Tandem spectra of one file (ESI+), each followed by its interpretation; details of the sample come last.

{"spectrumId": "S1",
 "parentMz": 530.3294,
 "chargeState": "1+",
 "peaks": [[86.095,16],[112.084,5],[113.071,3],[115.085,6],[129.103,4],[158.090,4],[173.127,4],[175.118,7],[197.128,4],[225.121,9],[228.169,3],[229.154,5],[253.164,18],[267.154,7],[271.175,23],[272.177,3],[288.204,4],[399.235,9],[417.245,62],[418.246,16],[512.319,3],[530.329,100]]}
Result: Ion C23H44N7O7+, likely [M+H]+ of C23H43N7O7; structure open. RT 3.4 min.
Peak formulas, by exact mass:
m/z 86.095 C5H12N+
m/z 113.071 C5H9N2O+
m/z 115.085 C5H11N2O+
m/z 158.090 C6H12N3O2+
m/z 173.127 C8H17N2O2+
m/z 175.118 C6H15N4O2+
m/z 197.128 C10H17N2O2+
m/z 225.121 C11H17N2O3+
m/z 228.169 C11H22N3O2+
m/z 288.204 C17H26N3O+
m/z 512.319 C23H42N7O6+ (loss of H2O)
m/z 530.329 C23H44N7O7+ precursor

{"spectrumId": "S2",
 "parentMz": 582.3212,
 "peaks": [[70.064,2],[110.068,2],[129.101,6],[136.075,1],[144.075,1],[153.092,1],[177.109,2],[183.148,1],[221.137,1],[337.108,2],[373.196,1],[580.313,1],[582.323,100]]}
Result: Unknown. RT 4.0 min.

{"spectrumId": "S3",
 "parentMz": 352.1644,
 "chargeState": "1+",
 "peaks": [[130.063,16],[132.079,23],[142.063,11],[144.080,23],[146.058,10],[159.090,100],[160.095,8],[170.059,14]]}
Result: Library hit: Trp-Phe; C20H21N3O3; [M+H]+; NC(Cc1c[nH]c2ccccc12)C(=O)NC(Cc1ccccc1)C(=O)O. Belongs to Organic acids and derivatives / Carboxylic acids and derivatives. RT 3.5 min.
Peak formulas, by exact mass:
m/z 130.063 C9H8N+ indolylmethyl (quinolinium)
m/z 132.079 C9H10N+ from *Cc1c[nH]c2ccccc12
m/z 142.063 C10H8N+
m/z 144.080 C10H10N+
m/z 146.058 C9H8NO+
m/z 159.090 C10H11N2+ tryptophan immonium
m/z 170.059 C11H8NO+

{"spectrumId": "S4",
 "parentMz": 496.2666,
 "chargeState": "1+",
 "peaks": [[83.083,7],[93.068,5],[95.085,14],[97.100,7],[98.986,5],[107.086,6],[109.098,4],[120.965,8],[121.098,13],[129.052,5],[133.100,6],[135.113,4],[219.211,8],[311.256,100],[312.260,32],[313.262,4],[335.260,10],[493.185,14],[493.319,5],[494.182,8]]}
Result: Composition C22H43NO9P+; not identified further. Likely class: Glycerophospholipids. RT 5.9 min.
Peak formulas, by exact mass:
m/z 83.083 C6H11+
m/z 93.068 C7H9+
m/z 95.085 C7H11+
m/z 97.100 C7H13+
m/z 107.086 C8H11+
m/z 120.965 C2H2O4P+
m/z 129.052 C6H9O3+
m/z 133.100 C10H13+
m/z 311.256 C19H35O3+

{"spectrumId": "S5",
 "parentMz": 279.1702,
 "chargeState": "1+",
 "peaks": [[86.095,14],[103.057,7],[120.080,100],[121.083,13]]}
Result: [M+H]+ of C15H22N2O3: H-Ile-Phe, CCC(C)C(N)C(=O)NC(Cc1ccccc1)C(=O)O, or an isomer much like it. Likely class: Carboxylic acids and derivatives. RT 3.1 min.
Peak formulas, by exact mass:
m/z 86.095 C5H12N+
m/z 120.080 C8H10N+
Structure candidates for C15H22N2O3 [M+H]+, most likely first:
0.13 H-Phe-Leu-OH, CC(C)CC(NC(=O)C(N)Cc1ccccc1)C(=O)O
0.04 H-Ile-Phe, CCC(C)C(N)C(=O)NC(Cc1ccccc1)C(=O)O
0.04 Phenylalanylisoleucine, CCC(C)C(NC(=O)C(N)Cc1ccccc1)C(=O)O
0.79 none of these

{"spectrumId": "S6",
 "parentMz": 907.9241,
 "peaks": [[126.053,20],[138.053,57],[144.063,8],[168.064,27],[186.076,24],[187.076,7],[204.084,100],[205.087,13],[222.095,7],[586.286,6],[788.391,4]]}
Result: No annotation. RT 2.3 min.

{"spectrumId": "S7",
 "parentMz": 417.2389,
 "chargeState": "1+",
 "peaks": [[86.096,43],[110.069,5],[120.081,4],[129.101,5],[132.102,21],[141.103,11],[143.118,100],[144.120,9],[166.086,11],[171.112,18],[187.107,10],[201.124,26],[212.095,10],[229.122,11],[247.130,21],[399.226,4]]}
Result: Ion C18H33N4O7+, likely [M+H]+ of C18H32N4O7; structure open. Likely class: Polypeptides. RT 3.2 min.
Peak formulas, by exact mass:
m/z 86.096 C5H12N+
m/z 110.069 C5H8N3+
m/z 120.081 C8H10N+
m/z 129.101 C6H13N2O+
m/z 132.102 C6H14NO2+
m/z 143.118 C7H15N2O+
m/z 171.112 C8H15N2O2+
m/z 187.107 C8H15N2O3+
m/z 201.124 C14H17O+
m/z 229.122 C15H17O2+
m/z 247.130 C15H19O3+

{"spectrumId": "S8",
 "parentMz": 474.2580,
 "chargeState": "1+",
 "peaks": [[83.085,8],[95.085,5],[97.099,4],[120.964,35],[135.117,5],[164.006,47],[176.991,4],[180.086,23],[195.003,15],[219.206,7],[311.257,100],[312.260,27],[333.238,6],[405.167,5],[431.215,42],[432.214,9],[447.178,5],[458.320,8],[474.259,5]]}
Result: Ion C21H42NNaO7P+, likely [M+Na]+ of C21H42NO7P; structure open. Likely class: Glycerophospholipids. RT 6.0 min.
Peak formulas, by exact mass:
m/z 83.085 C6H11+
m/z 95.085 C7H11+
m/z 97.099 C7H13+
m/z 135.117 C10H15+
m/z 164.006 C2H8NNaO4P+
m/z 311.257 C19H35O3+
m/z 333.238 C19H34NaO3+
m/z 431.215 C19H37NaO7P+ (loss of C2H5N)
m/z 474.259 C21H42NNaO7P+ precursor

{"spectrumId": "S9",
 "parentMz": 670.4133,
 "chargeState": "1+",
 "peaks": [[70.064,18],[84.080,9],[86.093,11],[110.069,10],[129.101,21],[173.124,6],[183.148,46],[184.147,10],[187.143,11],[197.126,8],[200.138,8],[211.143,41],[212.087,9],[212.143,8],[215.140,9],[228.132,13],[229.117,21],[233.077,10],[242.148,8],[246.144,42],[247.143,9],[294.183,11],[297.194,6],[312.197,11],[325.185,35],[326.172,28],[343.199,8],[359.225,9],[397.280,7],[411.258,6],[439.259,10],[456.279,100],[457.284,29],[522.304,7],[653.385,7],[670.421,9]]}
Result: Ion C31H56N7O9+, likely [M+H]+ of C31H55N7O9; structure open. RT 3.7 min.
Peak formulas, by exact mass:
m/z 70.064 C4H8N+
m/z 84.080 C5H10N+
m/z 110.069 C5H8N3+
m/z 129.101 C6H13N2O+
m/z 183.148 C10H19N2O+
m/z 187.143 C9H19N2O2+
m/z 197.126 C10H17N2O2+
m/z 200.138 C9H18N3O2+
m/z 211.143 C11H19N2O2+
m/z 215.140 C15H19O+
m/z 228.132 C10H18N3O3+
m/z 242.148 C11H20N3O3+
m/z 297.194 C19H25N2O+
m/z 456.279 C21H38N5O6+
m/z 653.385 C31H53N6O9+ (loss of NH3)

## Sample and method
Organism or sample type: Homo sapiens
Acquired on: maXis
Material: vaginal swab
Treatment: after probiotic supplement
Method: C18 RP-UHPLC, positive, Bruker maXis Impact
Clinical group: pregnant
Data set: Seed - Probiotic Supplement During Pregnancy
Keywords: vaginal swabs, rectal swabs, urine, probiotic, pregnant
